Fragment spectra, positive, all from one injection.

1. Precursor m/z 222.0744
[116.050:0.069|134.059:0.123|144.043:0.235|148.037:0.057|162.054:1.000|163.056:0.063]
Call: Likely formula C11H11NO4 ([M+H]+, ion C11H12NO4+). Class: Indoles and derivatives. Confidence 0.99. Observed at 3.3 min.
Ranked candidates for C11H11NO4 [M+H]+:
  Methyl 5-hydroxyoxindole-3-acetate, COC(=O)CC1C(=O)Nc2ccc(O)cc21 11%
  3,5-dihydroxy-3-(2-oxopropyl)-1H-indol-2-one, CC(=O)CC1(O)C(=O)Nc2ccc(O)cc21 5%
  something else 84%
Peak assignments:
  m/z 162.054 C9H8NO2+ loss of C2H4O2
  m/z 148.037 C8H6NO2+ loss of C3H6O2
  m/z 144.043 C9H6NO+ loss of C2H6O3
  m/z 134.059 C8H8NO+ loss of C3H4O3
  m/z 116.050 C8H6N+ loss of C3H6O4

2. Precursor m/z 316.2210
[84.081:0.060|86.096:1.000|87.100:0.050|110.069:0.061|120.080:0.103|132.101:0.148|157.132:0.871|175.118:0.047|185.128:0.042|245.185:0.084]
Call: Likely formula C15H29N3O4 ([M+H]+, ion C15H30N3O4+). Confidence 0.95. Observed at 3.3 min.
Ranked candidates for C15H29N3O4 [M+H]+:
  Ala-Ile-Ile, CCC(C)C(NC(=O)C(NC(=O)C(C)N)C(C)CC)C(=O)O 8%
  Ala-Ile-Leu, CCC(C)C(NC(=O)C(C)N)C(=O)NC(CC(C)C)C(=O)O 6%
  Ala-Leu-Ile, CCC(C)C(NC(=O)C(CC(C)C)NC(=O)C(C)N)C(=O)O 5%
  Ala-Leu-Leu, CC(C)CC(NC(=O)C(CC(C)C)NC(=O)C(C)N)C(=O)O 3%
  something else 78%
Peak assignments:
  m/z 245.185 C12H25N2O3+ loss of C3H5NO
  m/z 185.128 C9H17N2O2+ loss of C6H13NO2
  m/z 157.132 C8H17N2O+ loss of C7H13NO3
  m/z 132.101 C6H14NO2+ loss of C9H16N2O2
  m/z 120.080 C8H10N+ loss of C7H20N2O4
  m/z 86.096 C5H12N+
  m/z 84.081 C5H10N+

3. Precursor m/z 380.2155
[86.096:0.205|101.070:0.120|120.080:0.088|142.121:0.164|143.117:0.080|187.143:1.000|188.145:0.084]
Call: Likely formula C19H29N3O5 ([M+H]+, ion C19H30N3O5+). Class: Polypeptides. Confidence 0.99. Observed at 3.3 min.
Ranked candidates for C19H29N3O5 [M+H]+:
  Thr-Ile-Phe, CCC(C)C(NC(=O)C(N)C(C)O)C(=O)NC(Cc1ccccc1)C(=O)O 44%
  Thr-Leu-Phe, CC(C)CC(NC(=O)C(N)C(C)O)C(=O)NC(Cc1ccccc1)C(=O)O 7%
  something else 49%
Peak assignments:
  m/z 187.143 C9H19N2O2+ loss of C10H11NO3
  m/z 143.117 C7H15N2O+
  m/z 142.121 C8H16NO+
  m/z 120.080 C8H10N+
  m/z 101.070 C4H9N2O+
  m/z 86.096 C5H12N+

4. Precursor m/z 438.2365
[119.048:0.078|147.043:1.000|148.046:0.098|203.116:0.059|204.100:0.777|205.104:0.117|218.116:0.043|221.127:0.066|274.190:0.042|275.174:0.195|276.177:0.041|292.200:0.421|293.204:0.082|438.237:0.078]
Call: Putatively Dicoumaroyl Spermidine (C25H31N3O4, [M+H]+): O=C(C=Cc1ccc(O)cc1)NCCCCNCCCNC(=O)C=Cc1ccc(O)cc1. Observed at 3.5 min.
Peak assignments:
  m/z 438.237 precursor
  m/z 292.200 C16H26N3O2+ loss of C9H6O2
  m/z 275.174 C16H23N2O2+ loss of C9H9NO2
  m/z 274.190 C16H24N3O+ loss of C9H8O3
  m/z 221.127 C12H17N2O2+ (piece *NCCCNC(=O)C=Cc1ccc(O)cc1)
  m/z 204.100 C12H14NO2+ (piece *CCCNC(=O)C=Cc1ccc(O)cc1)
  m/z 203.116 C12H15N2O+
  m/z 147.043 C9H7O2+ coumaroyl acylium
  m/z 119.048 C8H7O+ (piece *C=Cc1ccc(O)cc1)

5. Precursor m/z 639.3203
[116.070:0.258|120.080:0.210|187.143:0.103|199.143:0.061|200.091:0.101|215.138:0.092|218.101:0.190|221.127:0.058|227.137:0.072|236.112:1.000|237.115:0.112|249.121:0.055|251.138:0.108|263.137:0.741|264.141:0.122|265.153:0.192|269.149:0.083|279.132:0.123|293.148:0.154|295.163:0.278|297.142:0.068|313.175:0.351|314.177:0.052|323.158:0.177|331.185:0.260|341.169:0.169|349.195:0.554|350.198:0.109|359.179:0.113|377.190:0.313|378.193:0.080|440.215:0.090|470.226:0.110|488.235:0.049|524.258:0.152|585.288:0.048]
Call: Likely formula C30H46N4O11 ([M+H]+, ion C30H47N4O11+). Class: Carboxylic acids and derivatives. Confidence 0.91. Observed at 3.5 min.
Ranked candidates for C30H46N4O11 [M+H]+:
  CC(C)CC(NC(=O)C(NCC(=O)C(O)C(O)C(O)CO)C(C)O)C(=O)NC(Cc1ccccc1)C(=O)N1CCCC1C(=O)O (in silico) 9%
  CCC(C)C(NC(=O)C(NCC(=O)C(O)C(O)C(O)CO)C(C)O)C(=O)NC(Cc1ccccc1)C(=O)N1CCCC1C(=O)O (in silico) 9%
  something else 82%
Peak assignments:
  m/z 585.288 C30H41N4O8+ loss of 3 H2O
  m/z 524.258 C25H38N3O9+ loss of C5H9NO2
  m/z 488.235 C25H34N3O7+ loss of C5H13NO4
  m/z 331.185 C15H27N2O6+
  m/z 313.175 C15H25N2O5+
  m/z 295.163 C15H23N2O4+
  m/z 293.148 C15H21N2O4+
  m/z 279.132 C14H19N2O4+
  m/z 269.149 C13H21N2O4+
  m/z 265.153 C14H21N2O3+
  m/z 263.137 C14H19N2O3+
  m/z 251.138 C13H19N2O3+
  m/z 249.121 C13H17N2O3+
  m/z 236.112 C9H18NO6+
  m/z 227.137 C11H19N2O3+
  m/z 221.127 C12H17N2O2+
  m/z 218.101 C9H16NO5+
  m/z 215.138 C10H19N2O3+
  m/z 200.091 C9H14NO4+
  m/z 199.143 C10H19N2O2+
  m/z 187.143 C9H19N2O2+
  m/z 120.080 C8H10N+
  m/z 116.070 C5H10NO2+

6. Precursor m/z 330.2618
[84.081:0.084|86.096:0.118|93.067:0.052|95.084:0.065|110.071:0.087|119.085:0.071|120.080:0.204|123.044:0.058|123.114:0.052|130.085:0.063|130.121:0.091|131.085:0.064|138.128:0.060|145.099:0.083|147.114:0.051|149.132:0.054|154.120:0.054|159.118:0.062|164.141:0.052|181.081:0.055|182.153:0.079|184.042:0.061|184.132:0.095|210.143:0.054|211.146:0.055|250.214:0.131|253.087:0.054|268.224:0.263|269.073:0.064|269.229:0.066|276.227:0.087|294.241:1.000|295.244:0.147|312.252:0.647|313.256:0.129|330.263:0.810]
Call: Likely formula C18H35NO4 ([M+H]+, ion C18H36NO4+). Confidence 0.82. Observed at 3.5 min.
Peak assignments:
  m/z 330.263 precursor
  m/z 312.252 C18H34NO3+ loss of H2O
  m/z 294.241 C18H32NO2+ loss of 2 H2O
  m/z 268.224 C16H30NO2+ loss of C2H6O2
  m/z 250.214 C16H28NO+ loss of C2H8O3
  m/z 184.132 C10H18NO2+ loss of C8H18O2
  m/z 182.153 C11H20NO+ loss of C7H16O3
  m/z 164.141 C11H18N+ loss of C7H18O4
  m/z 149.132 C11H17+ loss of C7H19NO4
  m/z 138.128 C9H16N+ loss of C9H20O4
  m/z 131.085 C10H11+ loss of C8H25NO4
  m/z 130.121 C7H16NO+
  m/z 130.085 C6H12NO2+
  m/z 123.044 C7H7O2+
  m/z 120.080 C8H10N+
  m/z 119.085 C9H11+
  m/z 95.084 C7H11+
  m/z 86.096 C5H12N+
  m/z 84.081 C5H10N+

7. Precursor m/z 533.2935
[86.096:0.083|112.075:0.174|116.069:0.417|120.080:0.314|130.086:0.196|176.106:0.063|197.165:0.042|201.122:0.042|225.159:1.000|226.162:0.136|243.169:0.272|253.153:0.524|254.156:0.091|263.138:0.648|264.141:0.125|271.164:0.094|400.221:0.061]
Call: Likely formula C27H40N4O7 ([M+H]+, ion C27H41N4O7+). Confidence 0.92. Observed at 3.6 min.
Peak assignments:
  m/z 400.221 C22H30N3O4+ loss of C5H11NO3
  m/z 271.164 C13H23N2O4+
  m/z 263.138 C14H19N2O3+
  m/z 253.153 C13H21N2O3+
  m/z 243.169 C12H23N2O3+
  m/z 225.159 C12H21N2O2+
  m/z 201.122 C9H17N2O3+
  m/z 197.165 C11H21N2O+
  m/z 176.106 C11H14NO+
  m/z 130.086 C6H12NO2+
  m/z 120.080 C8H10N+
  m/z 116.069 C5H10NO2+
  m/z 112.075 C6H10NO+
  m/z 86.096 C5H12N+

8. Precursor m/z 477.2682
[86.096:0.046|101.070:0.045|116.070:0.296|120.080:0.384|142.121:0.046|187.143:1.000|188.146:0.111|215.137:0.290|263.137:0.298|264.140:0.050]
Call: Likely formula C24H36N4O6 ([M+H]+, ion C24H37N4O6+). Class: Polypeptides. Confidence 0.99. Observed at 3.6 min.
Ranked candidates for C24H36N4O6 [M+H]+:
  CCC(C)C(NC(=O)C(N)C(C)O)C(=O)NC(Cc1ccccc1)C(=O)N1CCCC1C(=O)O (in silico) 13%
  CC(C)CC(NC(=O)C(N)C(C)O)C(=O)NC(Cc1ccccc1)C(=O)N1CCCC1C(=O)O (in silico) 8%
  something else 79%
Peak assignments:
  m/z 263.137 C14H19N2O3+
  m/z 215.137 C10H19N2O3+
  m/z 187.143 C9H19N2O2+
  m/z 142.121 C8H16NO+
  m/z 120.080 C8H10N+
  m/z 116.070 C5H10NO2+
  m/z 101.070 C4H9N2O+
  m/z 86.096 C5H12N+

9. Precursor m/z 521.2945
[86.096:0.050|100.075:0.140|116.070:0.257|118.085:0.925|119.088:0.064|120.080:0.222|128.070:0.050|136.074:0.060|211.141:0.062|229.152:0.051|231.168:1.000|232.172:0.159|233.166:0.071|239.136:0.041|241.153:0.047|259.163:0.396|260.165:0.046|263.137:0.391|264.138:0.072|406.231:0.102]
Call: Likely formula C26H40N4O7 ([M+H]+, ion C26H41N4O7+). Class: Carboxylic acids and derivatives. Confidence 0.96. Observed at 3.6 min.
Peak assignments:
  m/z 406.231 C21H32N3O5+ loss of C5H9NO2
  m/z 263.137 C14H19N2O3+
  m/z 259.163 C12H23N2O4+
  m/z 241.153 C12H21N2O3+
  m/z 233.166 C14H21N2O+
  m/z 231.168 C11H23N2O3+
  m/z 229.152 C11H21N2O3+
  m/z 136.074 C8H10NO+
  m/z 128.070 C6H10NO2+
  m/z 120.080 C8H10N+
  m/z 118.085 C5H12NO2+
  m/z 116.070 C5H10NO2+
  m/z 100.075 C5H10NO+
  m/z 86.096 C5H12N+

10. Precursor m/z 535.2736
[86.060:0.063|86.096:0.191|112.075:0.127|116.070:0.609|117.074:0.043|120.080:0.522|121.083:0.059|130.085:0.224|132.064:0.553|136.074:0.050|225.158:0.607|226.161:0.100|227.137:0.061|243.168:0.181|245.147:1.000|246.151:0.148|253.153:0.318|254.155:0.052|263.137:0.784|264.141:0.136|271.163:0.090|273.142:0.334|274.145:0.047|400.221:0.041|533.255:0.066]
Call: Likely formula C26H38N4O8 ([M+H]+, ion C26H39N4O8+). Class: Polypeptides. Confidence 0.93. Observed at 3.6 min.
Peak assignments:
  m/z 400.221 C22H30N3O4+ loss of C4H9NO4
  m/z 273.142 C12H21N2O5+
  m/z 271.163 C13H23N2O4+
  m/z 253.153 C13H21N2O3+
  m/z 245.147 C11H21N2O4+
  m/z 243.168 C12H23N2O3+
  m/z 227.137 C11H19N2O3+
  m/z 225.158 C12H21N2O2+
  m/z 136.074 C8H10NO+
  m/z 132.064 C5H10NO3+
  m/z 130.085 C6H12NO2+
  m/z 120.080 C8H10N+
  m/z 116.070 C5H10NO2+
  m/z 112.075 C6H10NO+
  m/z 86.096 C5H12N+
  m/z 86.060 C4H8NO+

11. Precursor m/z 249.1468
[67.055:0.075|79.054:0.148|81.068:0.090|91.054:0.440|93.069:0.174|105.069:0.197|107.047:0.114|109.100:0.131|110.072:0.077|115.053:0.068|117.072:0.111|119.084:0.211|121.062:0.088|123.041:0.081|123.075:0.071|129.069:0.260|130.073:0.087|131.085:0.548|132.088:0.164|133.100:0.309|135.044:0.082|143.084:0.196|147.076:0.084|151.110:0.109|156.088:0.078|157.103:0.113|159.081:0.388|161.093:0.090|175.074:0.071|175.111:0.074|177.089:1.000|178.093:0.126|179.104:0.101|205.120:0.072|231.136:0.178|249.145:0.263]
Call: The ion is C15H21O3+. Confidence 1.00. Observed at 3.6 min.
Peak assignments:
  m/z 249.145 precursor
  m/z 231.136 C15H19O2+ loss of H2O
  m/z 205.120 C13H17O2+ loss of C2H4O
  m/z 177.089 C11H13O2+ loss of C4H8O
  m/z 175.111 C12H15O+ loss of C3H6O2
  m/z 175.074 C11H11O2+ loss of C4H10O
  m/z 159.081 C11H11O+ loss of C4H10O2
  m/z 151.110 C10H15O+ loss of C5H6O2
  m/z 143.084 C11H11+ loss of C4H10O3
  m/z 135.044 C8H7O2+ loss of C7H14O
  m/z 133.100 C10H13+ loss of C5H8O3
  m/z 131.085 C10H11+ loss of C5H10O3
  m/z 129.069 C10H9+ loss of C5H12O3
  m/z 119.084 C9H11+ loss of C6H10O3
  m/z 115.053 C9H7+ loss of C6H14O3
  m/z 109.100 C8H13+ loss of C7H8O3
  m/z 105.069 C8H9+ loss of C7H12O3
  m/z 93.069 C7H9+ loss of C8H12O3
  m/z 91.054 C7H7+ loss of C8H14O3
  m/z 81.068 C6H9+ loss of C9H12O3
  m/z 79.054 C6H7+ loss of C9H14O3
  m/z 67.055 C5H7+ loss of C10H14O3

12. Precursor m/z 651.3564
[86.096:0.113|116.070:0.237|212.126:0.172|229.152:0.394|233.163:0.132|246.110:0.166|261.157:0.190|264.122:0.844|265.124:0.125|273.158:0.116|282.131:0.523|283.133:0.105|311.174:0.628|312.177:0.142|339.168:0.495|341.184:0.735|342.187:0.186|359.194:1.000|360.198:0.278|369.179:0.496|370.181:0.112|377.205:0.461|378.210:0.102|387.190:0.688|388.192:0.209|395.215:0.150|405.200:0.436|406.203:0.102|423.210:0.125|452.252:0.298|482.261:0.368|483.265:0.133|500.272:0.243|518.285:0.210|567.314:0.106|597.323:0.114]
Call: Likely formula C32H50N4O10 ([M+H]+, ion C32H51N4O10+). Class: Carboxylic acids and derivatives. Confidence 0.94. Observed at 3.9 min.
Ranked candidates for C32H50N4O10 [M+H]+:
  CC(C)CC(NC(=O)C(Cc1ccccc1)NCC(=O)C(O)C(O)C(O)CO)C(=O)NC(CC(C)C)C(=O)N1CCCC1C(=O)O (in silico) 18%
  something else 82%
Peak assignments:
  m/z 597.323 C32H45N4O7+ loss of 3 H2O
  m/z 518.285 C27H40N3O7+ loss of C5H11NO3
  m/z 500.272 C27H38N3O6+ loss of C5H13NO4
  m/z 311.174 C19H23N2O2+
  m/z 273.158 C16H21N2O2+
  m/z 264.122 C14H18NO4+
  m/z 233.163 C14H21N2O+
  m/z 229.152 C11H21N2O3+
  m/z 116.070 C5H10NO2+
  m/z 86.096 C5H12N+

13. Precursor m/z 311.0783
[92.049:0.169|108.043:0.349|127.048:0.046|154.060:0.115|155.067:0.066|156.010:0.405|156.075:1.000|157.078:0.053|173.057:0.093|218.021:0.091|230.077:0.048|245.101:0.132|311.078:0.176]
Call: The ion is C12H15N4O4S+. Confidence 1.00. Observed at 4.0 min.
Peak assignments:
  m/z 311.078 precursor
  m/z 245.101 C12H13N4O2+ loss of H2O2S
  m/z 218.021 C6H8N3O4S+ loss of C6H7N
  m/z 173.057 C6H9N2O4+ loss of C6H6N2S
  m/z 156.075 C6H10N3O2+ loss of C6H5NO2S
  m/z 156.010 C6H6NO2S+ loss of C6H9N3O2
  m/z 154.060 C6H8N3O2+ loss of C6H7NO2S
  m/z 127.048 C5H7N2O2+ loss of C7H8N2O2S
  m/z 108.043 C6H6NO+
  m/z 92.049 C6H6N+

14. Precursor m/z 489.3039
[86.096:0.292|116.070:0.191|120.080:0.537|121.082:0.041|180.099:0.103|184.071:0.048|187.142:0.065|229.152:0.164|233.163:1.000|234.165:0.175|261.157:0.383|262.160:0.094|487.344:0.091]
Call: Likely formula C26H40N4O5 ([M+H]+, ion C26H41N4O5+). Class: Polypeptides. Confidence 0.97. Observed at 4.0 min.
Peak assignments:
  m/z 233.163 C14H21N2O+
  m/z 229.152 C11H21N2O3+
  m/z 187.142 C9H19N2O2+
  m/z 184.071 C7H10N3O3+
  m/z 120.080 C8H10N+
  m/z 116.070 C5H10NO2+
  m/z 86.096 C5H12N+

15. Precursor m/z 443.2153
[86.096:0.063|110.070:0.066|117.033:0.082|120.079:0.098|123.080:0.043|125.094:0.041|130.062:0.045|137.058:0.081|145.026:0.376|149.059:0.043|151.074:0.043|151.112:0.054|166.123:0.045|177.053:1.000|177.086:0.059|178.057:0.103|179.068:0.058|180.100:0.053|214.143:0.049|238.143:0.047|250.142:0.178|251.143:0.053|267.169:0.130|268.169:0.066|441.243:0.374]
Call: The ion is C24H31N2O6+. Confidence 0.95. Observed at 4.1 min.
Peak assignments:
  m/z 268.169 C18H22NO+ loss of C6H9NO5
  m/z 267.169 C14H23N2O3+ loss of C10H8O3
  m/z 250.142 C14H20NO3+ loss of C10H11NO3
  m/z 238.143 C13H20NO3+
  m/z 214.143 C11H20NO3+
  m/z 180.100 C10H14NO2+
  m/z 179.068 C10H11O3+
  m/z 177.086 C6H13N2O4+
  m/z 177.053 C10H9O3+
  m/z 166.123 C10H16NO+
  m/z 151.112 C10H15O+
  m/z 151.074 C9H11O2+
  m/z 149.059 C9H9O2+
  m/z 145.026 C9H5O2+
  m/z 137.058 C8H9O2+
  m/z 125.094 C8H13O+
  m/z 123.080 C8H11O+
  m/z 120.079 C8H10N+
  m/z 117.033 C8H5O+
  m/z 86.096 C5H12N+

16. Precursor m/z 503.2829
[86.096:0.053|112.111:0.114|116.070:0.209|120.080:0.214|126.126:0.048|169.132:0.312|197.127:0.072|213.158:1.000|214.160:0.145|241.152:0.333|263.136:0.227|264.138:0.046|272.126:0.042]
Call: Likely formula C26H38N4O6 ([M+H]+, ion C26H39N4O6+). Confidence 0.94. Observed at 4.1 min.
Peak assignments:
  m/z 213.158 C11H21N2O2+
  m/z 197.127 C10H17N2O2+
  m/z 169.132 C9H17N2O+
  m/z 126.126 C8H16N+
  m/z 120.080 C8H10N+
  m/z 116.070 C5H10NO2+
  m/z 112.111 C7H14N+
  m/z 86.096 C5H12N+

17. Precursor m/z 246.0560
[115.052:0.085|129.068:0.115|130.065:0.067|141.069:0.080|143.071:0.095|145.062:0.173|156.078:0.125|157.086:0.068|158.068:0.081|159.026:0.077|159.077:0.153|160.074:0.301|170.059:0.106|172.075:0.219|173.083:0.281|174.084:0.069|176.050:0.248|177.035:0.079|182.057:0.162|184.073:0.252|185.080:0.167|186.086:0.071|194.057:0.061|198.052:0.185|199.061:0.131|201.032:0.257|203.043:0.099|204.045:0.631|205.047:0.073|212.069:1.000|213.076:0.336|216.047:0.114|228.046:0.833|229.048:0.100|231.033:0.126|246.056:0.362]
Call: Likely formula C13H11NO2S ([M+H]+, ion C13H12NO2S+). Confidence 0.98. Observed at 4.3 min.
Peak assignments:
  m/z 246.056 precursor
  m/z 228.046 C13H10NOS+ loss of H2O
  m/z 216.047 C12H10NOS+ loss of CH2O
  m/z 212.069 C13H10NO2+ loss of H2S
  m/z 198.052 C12H8NO2+ loss of CH4S
  m/z 177.035 C10H9OS+ loss of C3H3NO
  m/z 172.075 C11H10NO+ loss of C2H2OS
  m/z 170.059 C11H8NO+ loss of C2H4OS
  m/z 160.074 C10H10NO+ loss of C3H2OS
  m/z 159.026 C10H7S+ loss of C3H5NO2
  m/z 141.069 C11H9+ loss of C2H3NO2S
  m/z 130.065 C9H8N+ loss of C4H4O2S
  m/z 129.068 C10H9+ loss of C3H3NO2S
  m/z 115.052 C9H7+ loss of C4H5NO2S

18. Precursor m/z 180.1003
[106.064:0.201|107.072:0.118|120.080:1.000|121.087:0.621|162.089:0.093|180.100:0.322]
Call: The ion is C10H14NO2+. May be an in-source fragment. Confidence 1.00. Observed at 4.3 min.
Peak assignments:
  m/z 180.100 precursor
  m/z 162.089 C10H12NO+ loss of H2O
  m/z 120.080 C8H10N+ loss of C2H4O2
  m/z 106.064 C7H8N+ loss of C3H6O2

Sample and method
Organism or sample type: Mus musculus
MS platform: maXis
Preparation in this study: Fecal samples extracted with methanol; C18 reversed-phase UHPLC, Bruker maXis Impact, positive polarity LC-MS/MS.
Material: feces
Extract: methanol
Method: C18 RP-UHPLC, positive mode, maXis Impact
Dataset: SEED Mouse Fecal
